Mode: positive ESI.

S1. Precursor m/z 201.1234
56.0499:33[C3H6N+ (C6H11NO3 lost)] 57.0314:15 58.0647:33[C3H8N+ (C6H9NO3 lost)] 70.0647:38[C4H8N+ (C5H9NO3 lost)] 72.0802:100[C4H10N+ (C5H7NO3 lost)] 74.0585:16 84.0421:16 84.0800:23[C5H10N+ (C4H7NO3 lost)] 85.0398:18[C3H5N2O+ (C6H12O2 lost)] 85.0749:13 86.0972:15[C5H12N+ (C4H5NO3 lost)] 90.0561:14 98.0606:27[C5H8NO+ (C4H9NO2 lost)] 100.0749:20[C5H10NO+ (C4H7NO2 lost)] 113.0703:26[C5H9N2O+ (C4H8O2 lost)] 127.0875:13[C6H11N2O+ (C3H6O2 lost)] 127.1241:23[C7H15N2+ (C2H2O3 lost)] 129.1014:23 155.1187:23[C8H15N2O+ (CH2O2 lost)] 156.1425:14 173.1273:15 183.1136:20[C9H15N2O2+ (H2O lost)]
Ion formula C9H17N2O3+; adduct and structure open. May be an in-source fragment. (p = 0.99). Observed at 3.4 min.

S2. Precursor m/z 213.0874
70.0647:62[C4H8N+ (C5H5NO4 lost)] 71.0676:2 98.0605:2 125.0714:100[C6H9N2O+ (C3H4O3 lost)] 126.0745:4 153.0664:22[C7H9N2O2+ (C2H4O2 lost)] 154.0680:3 169.0761:8 170.0850:4 195.0767:24[C9H11N2O3+ (H2O lost)] 198.0794:5
Ion formula C9H13N2O4+; adduct and structure open. May be an in-source fragment. (p = 1.00). Observed at 3.4 min.

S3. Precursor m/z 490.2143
70.0645:29[C4H8N+] 74.0596:8[C3H8NO+] 84.0437:3 86.0962:5[C5H12N+] 102.0551:2 129.0663:3 133.0611:4[C4H9N2O3+] 141.1027:2 169.0971:7[C8H13N2O2+] 171.0771:3 185.0927:2 189.0869:5[C7H13N2O4+] 203.1028:100[C8H15N2O4+] 204.1059:11 217.0819:36[C8H13N2O5+] 218.0847:3 229.1188:3 245.0772:3 274.1397:16[C11H20N3O5+] 275.1425:2 288.1189:9[C11H18N3O6+]
C19H32N5O10+; most likely C19H31N5O10 as [M+H]+. No structure assigned. (p = 0.98). Observed at 3.3 min.

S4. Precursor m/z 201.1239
55.0536:32[C4H7+ (C5H10N2O3 lost)] 56.0492:100[C3H6N+ (C6H11NO3 lost)] 57.0570:12 69.0693:10[C5H9+ (C4H8N2O3 lost)] 70.0646:55[C4H8N+ (C5H9NO3 lost)] 72.0803:75[C4H10N+ (C5H7NO3 lost)] 74.0602:11[C3H8NO+ (C6H9NO2 lost)] 84.0443:20[C4H6NO+ (C5H11NO2 lost)] 84.0826:17 84.9639:10 85.0398:15[C3H5N2O+ (C6H12O2 lost)] 86.0959:58[C5H12N+ (C4H5NO3 lost)] 96.0815:10[C6H10N+ (C3H7NO3 lost)] 98.0588:14 99.0628:11 103.9952:10 112.1123:25[C7H14N+ (C2H3NO3 lost)] 113.0711:34[C5H9N2O+ (C4H8O2 lost)] 127.0873:19[C6H11N2O+ (C3H6O2 lost)] 127.1244:38 155.1189:59[C8H15N2O+ (CH2O2 lost)] 183.1138:15[C9H15N2O2+ (H2O lost)]
Ion formula C9H17N2O3+; adduct and structure open. May be an in-source fragment. (p = 1.00). Observed at 3.4 min.

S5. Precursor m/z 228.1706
55.0539:7[C4H7+ (C7H15N3O2 lost)] 56.0493:13[C3H6N+ (C8H16N2O2 lost)] 67.0411:7 70.0650:21[C4H8N+ (C7H14N2O2 lost)] 72.0804:23[C4H10N+ (C7H12N2O2 lost)] 82.0642:13 84.0450:17[C4H6NO+ (C7H16N2O lost)] 84.0812:59[C5H10N+ (C6H12N2O2 lost)] 85.0391:43[C3H5N2O+ (C8H17NO lost)] 86.0952:6 99.0908:14 110.0719:14[C5H8N3+ (C6H14O2 lost)] 112.0751:13[C6H10NO+ (C5H12N2O lost)] 113.0349:7[C4H5N2O2+ (C7H17N lost)] 127.0871:63[C6H11N2O+ (C5H11NO lost)] 129.1023:7[C6H13N2O+ (C5H9NO lost)] 156.0773:11[C6H10N3O2+ (C5H12 lost)] 181.0954:8 183.1509:15 211.1444:100[C11H19N2O2+ (NH3 lost)] 212.1483:12 228.1709:17[C11H22N3O2+ (precursor)]
Ion formula C11H22N3O2+; adduct and structure open. (p = 0.97). Observed at 3.4 min.
Candidates for C11H21N3O2 [M+H]+, with the chance of each: 3-(4-aminobutyl)-6-propan-2-ylpiperazine-2,5-dione, CC(C)C1NC(=O)C(CCCCN)NC1=O (in silico): 0.10; other: 0.90

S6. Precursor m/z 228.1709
56.0478:17 69.0683:9 70.0642:31 72.0802:64[C4H10N+ (C7H12N2O2 lost)] 82.0638:8 84.0442:24[C4H6NO+ (C7H16N2O lost)] 84.0810:56[C5H10N+ (C6H12N2O2 lost)] 85.0394:47[C3H5N2O+ (C8H17NO lost)] 95.0606:11[C5H7N2+ (C6H15NO2 lost)] 99.0918:26[C5H11N2+ (C6H11NO2 lost)] 110.0722:37[C5H8N3+ (C6H14O2 lost)] 112.0775:11 113.0356:10[C4H5N2O2+ (C7H17N lost)] 127.0871:96[C6H11N2O+ (C5H11NO lost)] 137.1097:9 138.1282:9[C9H16N+ (C2H6N2O2 lost)] 156.0775:17[C6H10N3O2+ (C5H12 lost)] 166.1254:9 183.1502:21[C10H19N2O+ (CH3NO lost)] 211.1448:100[C11H19N2O2+ (NH3 lost)] 212.1472:11 228.1728:16[C11H22N3O2+ (precursor)]
Ion formula C11H22N3O2+; adduct and structure open. Class: Carboxylic acids and derivatives. (p = 0.97). Observed at 3.4 min.
Candidates for C11H21N3O2 [M+H]+, with the chance of each: 3-(4-aminobutyl)-6-propan-2-ylpiperazine-2,5-dione, CC(C)C1NC(=O)C(CCCCN)NC1=O (in silico): 0.10; other: 0.90

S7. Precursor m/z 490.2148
70.0647:19[C4H8N+] 74.0593:7[C3H8NO+] 84.0437:2 86.0961:7[C5H12N+] 102.0553:2 129.0668:3 133.0612:4 169.0980:4[C8H13N2O2+] 171.0760:2 189.0876:3 203.1028:100[C8H15N2O4+] 204.1066:7 217.0822:26[C8H13N2O5+] 218.0866:2 229.1190:3 245.0772:3 274.1404:9[C11H20N3O5+] 288.1189:3
C19H32N5O10+; most likely C19H31N5O10 as [M+H]+. No structure assigned. Class: Polypeptides. (p = 0.98). Observed at 3.3 min.

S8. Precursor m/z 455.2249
69.0692:6[C5H9+] 82.0505:3 83.0591:4 84.0438:15[C4H6NO+] 86.0963:40[C5H12N+] 102.0542:12 110.0714:54[C5H8N3+] 111.0750:5 113.0739:2 156.0771:100[C6H10N3O2+] 157.0815:4 159.0763:3 187.0731:5[C8H7N6+] 269.1619:3 326.1872:3 437.2146:6[C19H29N6O6+ (H2O lost)] 455.2241:6[C19H31N6O7+ (precursor)]
C19H31N6O7+; most likely C19H30N6O7 as [M+H]+. No structure assigned. (p = 0.96). Observed at 3.3 min.
Candidates for C19H30N6O7 [M+H]+, with the chance of each: CCC(C)C(NC(=O)CNC(=O)C(N)CCC(=O)O)C(=O)NC(Cc1cnc[nH]1)C(=O)O (in silico): 0.12; CC(C)CC(NC(=O)CNC(=O)C(N)CCC(=O)O)C(=O)NC(Cc1cnc[nH]1)C(=O)O (in silico): 0.04; other: 0.84

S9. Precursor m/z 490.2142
56.0496:2 70.0648:33[C4H8N+] 74.0595:8[C3H8NO+] 84.0435:5 86.0958:12[C5H12N+] 102.0549:4[C4H8NO2+] 126.0551:3 129.0667:2 133.0615:7[C4H9N2O3+] 169.0978:4 171.0766:2 189.0870:6[C7H13N2O4+] 203.1026:100[C8H15N2O4+] 204.1053:6 217.0824:21[C8H13N2O5+] 218.0855:2 229.1186:4 244.0945:2 245.0768:3 274.1400:8[C11H20N3O5+] 288.1202:6[C11H18N3O6+]
C19H32N5O10+; most likely C19H31N5O10 as [M+H]+. No structure assigned. Class: Polypeptides. (p = 0.97). Observed at 3.3 min.

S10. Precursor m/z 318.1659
55.0536:20[C4H7+] 56.0487:7[C3H6N+] 57.0563:4 70.0651:20[C4H8N+] 71.0683:7 72.0801:100[C4H10N+] 73.0846:2 84.0442:21[C4H6NO+] 84.0810:4 85.0303:3 86.0958:5[C5H12N+] 90.0547:10[C3H8NO2+] 102.0556:17[C4H8NO2+] 155.0809:5[C7H11N2O2+ (C6H13NO4 lost)] 183.0751:3 184.1528:4 201.0871:38[C8H13N2O4+ (C5H11NO2 lost)] 201.1241:27[C9H17N2O3+ (C4H7NO3 lost)] 202.1265:3 219.0953:4 220.1366:3 229.1178:5[C10H17N2O4+ (C3H7NO2 lost)]
C13H24N3O6+; most likely C13H23N3O6 as [M+H]+. No structure assigned. Class: Polypeptides. (p = 0.97). Observed at 3.3 min.
Candidates for C13H23N3O6 [M+H]+, with the chance of each: Val-Glu-Ala, CC(NC(=O)C(CCC(=O)O)NC(=O)C(N)C(C)C)C(=O)O: 0.45; Val-Ala-Glu, CC(NC(=O)C(N)C(C)C)C(=O)NC(CCC(=O)O)C(=O)O: 0.07; other: 0.48

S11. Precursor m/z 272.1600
55.0169:4 56.0489:11[C3H6N+] 60.0441:5[C2H6NO+] 70.0644:100[C4H8N+] 71.0685:7 72.0803:36[C4H10N+] 74.0589:6 83.0581:6 84.0443:7[C4H6NO+ (C8H16N2O3 lost)] 84.0813:10[C5H10N+ (C7H12N2O4 lost)] 86.0958:11[C5H12N+ (C7H10N2O4 lost)] 86.9604:4 101.0707:4 110.0722:19[C5H8N3+ (C7H14O4 lost)] 112.0889:4 120.0571:5 126.0402:5 129.1044:6 140.0003:4 156.0859:4 173.0928:91[C7H13N2O3+ (C5H9NO lost)] 174.0983:10
C12H22N3O4+; most likely C12H21N3O4 as [M+H]+. No structure assigned. (p = 0.96). Observed at 3.3 min.
Candidates for C12H21N3O4 [M+H]+, with the chance of each: Val-Pro-Gly, CC(C)C(N)C(=O)N1CCCC1C(=O)NCC(=O)O: 0.46; other: 0.54

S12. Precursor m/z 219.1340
60.0439:86[C2H6NO+ (C7H13NO3 lost)] 69.0692:4 86.0959:100[C5H12N+ (C4H7NO4 lost)] 87.0552:3[C3H7N2O+ (C6H12O3 lost)] 87.0990:6 128.1066:4[C7H14NO+ (C2H5NO3 lost)] 132.1022:38[C6H14NO2+ (C3H5NO2 lost)] 173.1298:18
[M+H]+, C9H18N2O4, CC(C)CC(NC(=O)C(N)CO)C(=O)O, Serylleucine [level 2] Isomers are not excluded. Observed at 3.4 min.

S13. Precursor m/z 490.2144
70.0645:26[C4H8N+] 74.0596:6[C3H8NO+] 84.0440:2 86.0959:6[C5H12N+] 129.0661:2 133.0612:4[C4H9N2O3+] 169.0975:6[C8H13N2O2+] 171.0765:2 189.0874:5[C7H13N2O4+] 203.1031:100[C8H15N2O4+] 204.1062:12 217.0820:35[C8H13N2O5+] 218.0855:2 229.1186:3 245.0770:4 274.1401:14[C11H20N3O5+] 288.1194:8[C11H18N3O6+]
C19H32N5O10+; most likely C19H31N5O10 as [M+H]+. No structure assigned. (p = 0.98). Observed at 3.3 min.

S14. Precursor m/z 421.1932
60.0440:3 69.0694:4 70.0648:3 86.0959:100[C5H12N+] 87.0996:5 110.0717:3 157.0608:3 173.1287:4[C8H17N2O2+] 175.0716:6[C6H11N2O4+] 201.1237:7[C9H17N2O3+] 203.0663:14[C7H11N2O5+] 219.1339:11[C9H19N2O4+] 229.1191:2
C16H29N4O9+; most likely C16H28N4O9 as [M+H]+. No structure assigned. (p = 1.00). Observed at 3.3 min.
Candidates for C16H28N4O9 [M+H]+, with the chance of each: CCC(C)C(NC(=O)C(CO)NC(=O)C(N)CC(=O)O)C(=O)NC(CO)C(=O)O (in silico): 0.06; CCC(C)C(NC(=O)C(CC(=O)O)NC(=O)C(N)CO)C(=O)NC(CO)C(=O)O (in silico): 0.04; other: 0.90

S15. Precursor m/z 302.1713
55.0538:4 56.0497:8[C3H6N+] 70.0644:100[C4H8N+] 71.0677:7 72.0802:15[C4H10N+] 81.0434:4 83.0598:5[C4H7N2+] 84.0426:4 84.0798:10 86.0974:10[C5H12N+] 89.0765:3 110.0725:7 126.0211:3 129.1018:5[C6H13N2O+ (C7H11NO4 lost)] 143.1180:3 169.1338:6[C9H17N2O+ (C4H7NO4 lost)] 185.0928:3 187.1441:4 201.1246:4 203.1030:59[C8H15N2O4+ (C5H9NO lost)] 204.1043:3 215.1405:3
C13H24N3O5+; most likely C13H23N3O5 as [M+H]+. No structure assigned. (p = 0.97). Observed at 3.3 min.

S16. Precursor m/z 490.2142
70.0300:6 70.0647:39[C4H8N+] 74.0221:6 74.0596:20[C3H8NO+] 84.0445:8[C4H6NO+] 86.0963:12[C5H12N+] 98.0227:4 102.0544:10[C4H8NO2+] 171.0756:4 189.0862:5 203.1028:100[C8H15N2O4+] 204.1066:8 217.0825:25[C8H13N2O5+] 218.0841:6 244.0900:4 256.1281:4 262.1044:5[C9H16N3O6+] 274.1400:9[C11H20N3O5+] 288.1192:6[C11H18N3O6+] 330.1665:6[C14H24N3O6+ (C5H8N2O4 lost)] 358.1598:4 377.1315:5[C13H21N4O9+ (C6H11NO lost)]
C19H32N5O10+; most likely C19H31N5O10 as [M+H]+. No structure assigned. (p = 0.94). Observed at 3.3 min.

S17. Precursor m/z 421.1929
60.0438:14[C2H6NO+] 69.0693:8[C5H9+] 70.0280:5[C3H4NO+] 70.0632:2 72.0798:3 73.0378:3 84.0797:5 86.0962:100[C5H12N+] 87.0555:3 87.0996:4 88.0377:3 110.0711:6[C5H8N3+] 112.0383:3 115.0495:5[C4H7N2O2+] 130.0487:3 157.0603:5[C6H9N2O3+] 173.1318:4[C13H17+] 175.0721:6[C6H11N2O4+] 201.1238:5[C9H17N2O3+] 203.0682:12[C10H9N3O2+•] 219.1343:10[C9H19N2O4+] 229.1179:2
C16H29N4O9+; most likely C16H28N4O9 as [M+H]+. No structure assigned. (p = 0.97). Observed at 3.3 min.
Candidates for C16H28N4O9 [M+H]+, with the chance of each: CCC(C)C(NC(=O)C(CO)NC(=O)C(N)CC(=O)O)C(=O)NC(CO)C(=O)O (in silico): 0.06; CCC(C)C(NC(=O)C(CC(=O)O)NC(=O)C(N)CO)C(=O)NC(CO)C(=O)O (in silico): 0.04; other: 0.90

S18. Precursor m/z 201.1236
55.0532:10 56.0494:31[C3H6N+ (C6H11NO3 lost)] 58.0649:22[C3H8N+ (C6H9NO3 lost)] 70.0650:20[C4H8N+ (C5H9NO3 lost)] 72.0801:100[C4H10N+ (C5H7NO3 lost)] 74.0598:14[C3H8NO+ (C6H9NO2 lost)] 82.0646:10[C5H8N+ (C4H9NO3 lost)] 84.0446:15[C4H6NO+ (C5H11NO2 lost)] 84.0813:22[C5H10N+ (C4H7NO3 lost)] 85.0388:19[C3H5N2O+ (C6H12O2 lost)] 88.0780:9 99.0943:12 113.0707:13[C5H9N2O+ (C4H8O2 lost)] 115.0903:12 121.0772:9 127.0872:19[C6H11N2O+ (C3H6O2 lost)] 127.1243:14 128.1082:23[C7H14NO+ (C2H3NO2 lost)] 129.1031:12[C6H13N2O+ (C3H4O2 lost)] 155.1176:31[C8H15N2O+ (CH2O2 lost)] 156.0760:11 173.1301:15
C9H17N2O3+; most likely C9H16N2O3 as [M+H]+. No structure assigned. (p = 0.83). Observed at 3.4 min.
Candidates for C9H16N2O3 [M+H]+, with the chance of each: 3-[(1R)-1-hydroxyethyl]-6-propan-2-ylpiperazine-2,5-dione, CC(C)C1NC(=O)C(C(C)O)NC1=O: 0.14; CC=C(NC(=O)C(N)C(C)C)C(=O)O (in silico): 0.03; other: 0.83

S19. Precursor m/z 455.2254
69.0693:4[C5H9+] 83.0603:6[C4H7N2+] 84.0434:12 84.0798:3 86.0964:34[C5H12N+] 93.0456:2 95.0609:4 102.0550:4[C4H8NO2+] 110.0715:60[C5H8N3+] 111.0759:5 139.0498:2 141.0695:3 142.0673:3 152.0559:3 156.0774:100[C6H10N3O2+] 157.0797:5 187.0713:4 269.1608:5 326.1775:2 437.2156:11[C19H29N6O6+ (H2O lost)] 438.2212:5 455.2230:8[C19H31N6O7+ (precursor)]
C19H31N6O7+; most likely C19H30N6O7 as [M+H]+. No structure assigned. (p = 0.96). Observed at 3.3 min.
Candidates for C19H30N6O7 [M+H]+, with the chance of each: CCC(C)C(NC(=O)CNC(=O)C(N)CCC(=O)O)C(=O)NC(Cc1cnc[nH]1)C(=O)O (in silico): 0.12; CC(C)CC(NC(=O)CNC(=O)C(N)CCC(=O)O)C(=O)NC(Cc1cnc[nH]1)C(=O)O (in silico): 0.04; other: 0.84

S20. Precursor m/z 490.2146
70.0646:22[C4H8N+] 74.0599:7[C3H8NO+] 84.0434:3 86.0965:6[C5H12N+] 102.0550:2 133.0615:5[C4H9N2O3+] 169.0978:3 171.0773:3 185.0919:2 189.0881:3 203.1030:100[C8H15N2O4+] 204.1066:9 217.0822:24[C8H13N2O5+] 229.1192:2 245.0769:4 274.1400:8[C11H20N3O5+] 288.1202:5[C11H18N3O6+]
C19H32N5O10+; most likely C19H31N5O10 as [M+H]+. No structure assigned. (p = 0.97). Observed at 3.3 min.

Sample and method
Species: Pseudomonas aeruginosa
MS platform: timsTOF Pro
Study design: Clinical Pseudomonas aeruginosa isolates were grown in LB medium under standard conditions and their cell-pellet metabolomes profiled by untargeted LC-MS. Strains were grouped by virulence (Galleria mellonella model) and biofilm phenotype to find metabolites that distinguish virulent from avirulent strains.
Strain: isolate F2224
Medium: LB medium
Material: bacterial cell pellet
Extract: methanol
Method: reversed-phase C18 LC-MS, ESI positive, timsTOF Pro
Time: grown to OD600 about 2
Data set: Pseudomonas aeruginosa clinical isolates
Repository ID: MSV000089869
